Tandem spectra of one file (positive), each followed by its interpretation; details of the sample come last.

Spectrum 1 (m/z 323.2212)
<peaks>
57.0343|30 (C3H5O+)
67.0550|30 (C5H7+)
79.0549|24 (C6H7+)
81.0705|34 (C6H9+)
85.0654|32 (C5H9O+)
95.0496|36 (C6H7O+)
109.0651|30 (C7H9O+)
113.0599|100 (C6H9O2+)
135.0803|28 (C9H11O+ (loss of C10H20O3))
291.1951|72 (C18H27O3+ (loss of CH4O))
</peaks>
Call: Ion formula C19H31O4+; adduct and structure open. Confidence 0.99. CE 27.5.

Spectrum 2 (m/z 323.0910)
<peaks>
207.0804|32 (C15H11O+ (loss of C4H4O4))
219.0803|27 (C16H11O+ (loss of C3H4O4))
234.0674|19 (C16H10O2+•)
235.0750|41 (C16H11O2+ (loss of C3H4O3))
247.0751|40 (C17H11O2+ (loss of C2H4O3))
262.0622|23 (C17H10O3+•)
263.0701|25 (C17H11O3+ (loss of C2H4O2))
264.0776|21 (C17H12O3+•)
277.0858|56 (C18H13O3+ (loss of CH2O2))
323.0910|100 (C19H15O5+ precursor)
</peaks>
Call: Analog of Diphyllin (COc1cc2c(O)c3c(c(-c4ccc5c(c4)OCO5)c2cc1OC)C(=O)OC3); mass difference -58.0055, -C2H2O2. Likely C19H14O5, observed as [M+H]+. The link is tentative. CE 27.5.

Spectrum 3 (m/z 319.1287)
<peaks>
226.1100|11 (C14H14N2O+•)
227.1176|13 (C14H15N2O+ (loss of C2H4O4))
255.1122|7 (C15H15N2O2+ (loss of CH2O2 + H2O))
270.0997|17 (C15H14N2O3+•)
272.1152|16 (C15H16N2O3+•)
273.1228|10 (C15H17N2O3+ (loss of CH2O2))
283.1074|7 (C16H15N2O3+ (loss of 2 H2O))
301.1180|100 (C16H17N2O4+ (loss of H2O))
302.1212|6
319.1284|29 (C16H19N2O5+ precursor)
</peaks>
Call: Ion C16H19N2O5+, likely [M+H]+ of C16H18N2O5; structure open. Confidence 0.80. CE 27.5.

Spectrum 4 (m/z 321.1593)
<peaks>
91.0546|4
118.0652|53 (C8H8N+)
134.0963|91 (C9H12N+ (loss of C11H9NO2))
143.0730|5
144.0806|23 (C10H10N+ (loss of C10H11NO2))
146.0599|100 (C9H8NO+ (loss of C11H13NO))
170.0601|8 (C11H8NO+ (loss of C9H13NO))
177.0548|5
188.0704|94 (C11H10NO2+ (loss of C9H11N))
321.1584|9 (C20H21N2O2+ precursor)
</peaks>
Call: Ion formula C20H21N2O2+; adduct and structure open. Confidence 0.99. CE 27.5.

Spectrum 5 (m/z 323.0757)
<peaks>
123.0442|9 (C7H7O2+)
135.0441|9 (C8H7O2+ (loss of C7H8O6))
139.0389|100 (C7H7O3+ (loss of C8H8O5))
151.0388|9 (C8H7O3+ (loss of C7H8O5))
155.0338|40 (C7H7O4+ (loss of C8H8O4))
163.0388|30 (C9H7O3+ (loss of C6H8O5))
181.0494|18 (C9H9O4+ (loss of C6H6O4))
269.0443|11 (C15H9O5+ (loss of 3 H2O))
287.0546|11 (C15H11O6+ (loss of 2 H2O))
305.0656|7 (C15H13O7+ (loss of H2O))
</peaks>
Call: Ion C15H15O8+, likely [M+H]+ of C15H14O8; structure open. Confidence 0.97. CE 27.5.
Ranked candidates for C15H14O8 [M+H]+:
- 0.06 O=C1C=C(C2Oc3cc(O)cc(O)c3CC2O)CC(C(=O)O)O1
- 0.04 2-(3,4-dihydroxyphenyl)-4H-chromene-2,3,3,5,7-pentol, Oc1cc(O)c2c(c1)OC(O)(c1ccc(O)c(O)c1)C(O)(O)C2
- 0.03 Leucodelphinidin, Oc1cc(O)c2c(c1)OC(c1cc(O)c(O)c(O)c1)C(O)C2O
- 0.87 none of these

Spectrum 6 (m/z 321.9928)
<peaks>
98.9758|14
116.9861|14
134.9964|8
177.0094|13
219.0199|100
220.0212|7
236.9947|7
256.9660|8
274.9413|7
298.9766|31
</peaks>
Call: Unknown. CE 27.5.

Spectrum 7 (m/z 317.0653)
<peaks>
153.0182|19 (C7H5O4+ (loss of C9H8O3))
228.0417|4 (C13H8O4+•)
229.0496|9 (C13H9O4+ (loss of C3H4O3))
245.0442|4 (C13H9O5+ (loss of C3H4O2))
257.0443|5 (C14H9O5+ (loss of C2H4O2))
273.0390|4 (C14H9O6+ (loss of C2H4O))
274.0472|7 (C14H10O6+•)
285.0393|9 (C15H9O6+ (loss of CH4O))
302.0419|22 (C15H10O7+•)
317.0654|100 (C16H13O7+ precursor)
</peaks>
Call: Ion formula C16H13O7+; adduct and structure open. Confidence 1.00. CE 27.5.

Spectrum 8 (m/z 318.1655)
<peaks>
70.0658|7 (C4H8N+)
72.0814|17 (C4H10N+)
84.0449|6 (C4H6NO+)
86.0970|100 (C5H12N+)
110.0715|11 (C5H8N3+)
156.0765|14 (C6H10N3O2+ (loss of C7H14O4))
157.1334|40 (C8H17N2O+ (loss of C5H7NO5))
163.0388|14 (C9H7O3+ (loss of C4H17N3O3))
185.1285|14 (C9H17N2O2+ (loss of C4H7NO4))
185.1648|11 (C10H21N2O+ (loss of C3H3NO5))
</peaks>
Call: Ion C13H24N3O6+, likely [M+H]+ of C13H23N3O6; structure open. Confidence 0.94. CE 27.5.

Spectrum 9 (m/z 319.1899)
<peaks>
119.0857|15 (C9H11+)
129.0698|12 (C10H9+ (loss of C9H18O4))
143.0853|13 (C11H11+ (loss of C8H16O4))
145.1012|12 (C11H13+ (loss of C8H14O4))
157.1013|18 (C12H13+ (loss of C7H14O4))
161.0960|30 (C11H13O+ (loss of C8H14O3))
173.1321|14 (C13H17+ (loss of C6H10O4))
189.1268|13 (C13H17O+ (loss of C6H10O3))
199.1479|21 (C15H19+ (loss of C4H8O4))
217.1585|100 (C15H21O+ (loss of C4H6O3))
</peaks>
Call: Ion formula C19H27O4+; adduct and structure open. Confidence 1.00. CE 27.5.

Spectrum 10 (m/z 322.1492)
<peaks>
69.0343|17 (C4H5O+)
79.0549|29 (C6H7+)
81.0705|43 (C6H9+)
93.0704|17 (C7H9+)
97.0652|20 (C6H9O+)
109.0649|24 (C7H9O+)
165.0910|25 (C10H13O2+ (loss of C3H11NO6))
193.0859|26 (C11H13O3+ (loss of C2H11NO5))
199.0969|17 (C10H15O4+ (loss of C3H9NO4))
255.0861|100 (C12H15O6+ (loss of CH9NO2))
</peaks>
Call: Ion C13H24NO8+, likely [M+NH4]+ of C13H20O8; structure open. Confidence 0.98. CE 27.5.

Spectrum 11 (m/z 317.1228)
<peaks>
57.0707|69 (C4H9+)
73.0291|42 (C3H5O2+)
85.0290|64 (C4H5O2+)
85.0654|100 (C5H9O+)
103.0394|22 (C4H7O3+)
103.0758|25 (C5H11O2+)
153.0182|31 (C7H5O4+ (loss of C7H16O4))
165.0547|37 (C9H9O3+ (loss of C5H12O5))
302.0418|35
317.1238|41 (C14H21O8+ precursor)
</peaks>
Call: Ion formula C14H21O8+; adduct and structure open. Confidence 0.95. CE 27.5.

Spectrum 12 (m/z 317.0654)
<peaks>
123.0443|4
137.0233|5 (C7H5O3+ (loss of C9H8O4))
153.0180|3 (C7H5O4+ (loss of C9H8O3))
228.0414|7
229.0490|3 (C13H9O4+ (loss of C3H4O3))
245.0439|4 (C13H9O5+ (loss of C3H4O2))
274.0469|9 (C14H10O6+•)
301.0341|26 (C15H9O7+ (loss of CH4))
302.0417|72 (C15H10O7+•)
317.0652|100 (C16H13O7+ precursor)
</peaks>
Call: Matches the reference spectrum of 3-O-methylquercetin. Formula C16H12O7, ion [M+H]+, structure COc1c(-c2ccc(O)c(O)c2)oc2cc(O)cc(O)c2c1=O. Alternative with the same formula: Azaleatin (COc1cc(O)cc2oc(-c3ccc(O)c(O)c3)c(O)c(=O)c12). CE 27.5.

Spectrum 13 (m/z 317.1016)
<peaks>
79.0548|4 (C6H7+)
89.0389|6 (C7H5+)
107.0494|5 (C7H7O+)
117.0336|10 (C8H5O+)
123.0441|6 (C7H7O2+ (loss of C10H10O4))
135.0439|19 (C8H7O2+ (loss of C9H10O4))
145.0283|14 (C9H5O2+ (loss of C8H12O4))
163.0388|80 (C9H7O3+ (loss of C8H10O3))
181.0492|100 (C9H9O4+ (loss of C8H8O2))
317.1011|87 (C17H17O6+ precursor)
</peaks>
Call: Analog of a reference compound (O=C1c2cc(O)cc(O)c2OCC1c1ccc(O)c(O)c1); mass difference +28.0313, +C2H4. That gives C17H16O6 ([M+H]+). CE 27.5.

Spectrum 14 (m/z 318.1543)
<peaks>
61.0293|11 (C2H5O2+)
69.0342|19 (C4H5O+)
70.0658|38
85.0290|100 (C4H5O2+)
97.0289|19 (C5H5O2+)
121.0649|69 (C8H9O+ (loss of C6H15NO6))
127.0390|21 (C6H7O3+ (loss of C8H17NO4))
139.0386|14 (C7H7O3+ (loss of C7H17NO4))
145.0494|32 (C6H9O4+ (loss of C8H15NO3))
187.0753|15 (C12H11O2+ (loss of C2H13NO5))
</peaks>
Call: Ion formula C14H24NO7+; adduct and structure open. Confidence 1.00. CE 27.5.

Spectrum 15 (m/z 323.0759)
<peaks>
97.0288|19 (C5H5O2+)
123.0441|16 (C7H7O2+)
135.0443|14 (C8H7O2+ (loss of C7H8O6))
139.0389|100 (C7H7O3+ (loss of C8H8O5))
151.0388|22 (C8H7O3+ (loss of C7H8O5))
155.0338|17 (C7H7O4+ (loss of C8H8O4))
163.0389|30 (C9H7O3+ (loss of C6H8O5))
181.0494|28 (C9H9O4+ (loss of C6H6O4))
269.0446|31 (C15H9O5+ (loss of 3 H2O))
287.0545|26 (C15H11O6+ (loss of 2 H2O))
</peaks>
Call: Ion C15H15O8+, likely [M+H]+ of C15H14O8; structure open. Confidence 0.98. CE 27.5.
Ranked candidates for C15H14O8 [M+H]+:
- 0.06 O=C1C=C(C2Oc3cc(O)cc(O)c3CC2O)CC(C(=O)O)O1
- 0.04 2-(3,4-dihydroxyphenyl)-4H-chromene-2,3,3,5,7-pentol, Oc1cc(O)c2c(c1)OC(O)(c1ccc(O)c(O)c1)C(O)(O)C2
- 0.03 Leucodelphinidin, Oc1cc(O)c2c(c1)OC(c1cc(O)c(O)c(O)c1)C(O)C2O
- 0.87 none of these

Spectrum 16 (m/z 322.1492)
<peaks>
79.0549|36 (C6H7+)
81.0704|56 (C6H9+)
91.0547|24 (C7H7+)
95.0133|24 (C5H3O2+)
97.0651|27 (C6H9O+)
109.0652|34 (C7H9O+)
165.0911|28 (C10H13O2+ (loss of C3H11NO6))
193.0857|40 (C11H13O3+ (loss of C2H11NO5))
211.0963|20 (C11H15O4+ (loss of C2H9NO4))
255.0860|100 (C12H15O6+ (loss of CH9NO2))
</peaks>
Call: Ion C13H24NO8+, likely [M+NH4]+ of C13H20O8; structure open. Confidence 0.99. CE 27.5.

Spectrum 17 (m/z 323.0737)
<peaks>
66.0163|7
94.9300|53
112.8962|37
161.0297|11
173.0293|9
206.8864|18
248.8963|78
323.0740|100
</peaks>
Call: No annotation. CE 27.5.

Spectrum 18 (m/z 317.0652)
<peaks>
133.0284|1
150.0311|1
153.0181|9 (C7H5O4+ (loss of C9H8O3))
165.0547|2
228.0413|1
232.0360|1
273.0391|2 (C14H9O6+ (loss of C2H4O))
274.0469|34 (C14H10O6+•)
302.0418|48 (C15H10O7+•)
317.0652|100 (C16H13O7+ precursor)
</peaks>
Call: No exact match. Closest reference: 2-(3,4-dihydroxyphenyl)-3,5-dihydroxy-7-methoxy-2,3-dihydrochromen-4-one, COc1cc(O)c2c(c1)OC(c1ccc(O)c(O)c1)C(O)C2=O ([M+H-H2O]+ 301.0707), shifted by +15.9949 (+O). That gives C16H13O7+. Probably an extra oxygen (hydroxylated or oxidized form); the site is not known. Treat the relationship as a lead only. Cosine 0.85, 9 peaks. CE 27.5.

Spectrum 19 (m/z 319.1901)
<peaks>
69.0706|12 (C5H9+)
105.0702|17 (C8H9+)
107.0858|13 (C8H11+)
119.0856|14 (C9H11+)
142.0777|15 (C11H10+•)
143.0855|30 (C11H11+ (loss of C8H16O4))
157.1011|55 (C12H13+ (loss of C7H14O4))
171.1165|13 (C13H15+ (loss of C6H12O4))
199.1480|100 (C15H19+ (loss of C4H8O4))
217.1589|12 (C15H21O+ (loss of C4H6O3))
</peaks>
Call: Ion formula C19H27O4+; adduct and structure open. Likely class: Prenol lipids. Confidence 1.00. CE 27.5.

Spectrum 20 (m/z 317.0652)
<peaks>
153.0181|14 (C7H5O4+ (loss of C9H8O3))
228.0416|4 (C13H8O4+•)
229.0498|7 (C13H9O4+ (loss of C3H4O3))
229.0850|4 (C14H13O3+ (loss of C2O4))
245.0446|4 (C13H9O5+ (loss of C3H4O2))
257.0448|4 (C14H9O5+ (loss of C2H4O2))
274.0469|7 (C14H10O6+•)
285.0389|7 (C15H9O6+ (loss of CH4O))
302.0418|20 (C15H10O7+•)
317.0655|100 (C16H13O7+ precursor)
</peaks>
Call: Ion formula C16H13O7+; adduct and structure open. Likely class: Flavonoids. Confidence 1.00. CE 27.5.

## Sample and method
Organism listed for the study: Cyperus rotundus
Mass spectrometer: Q Exactive
Dataset: Reference metabolome of Cyperus rotundus, several tissues, redundant spectra removed
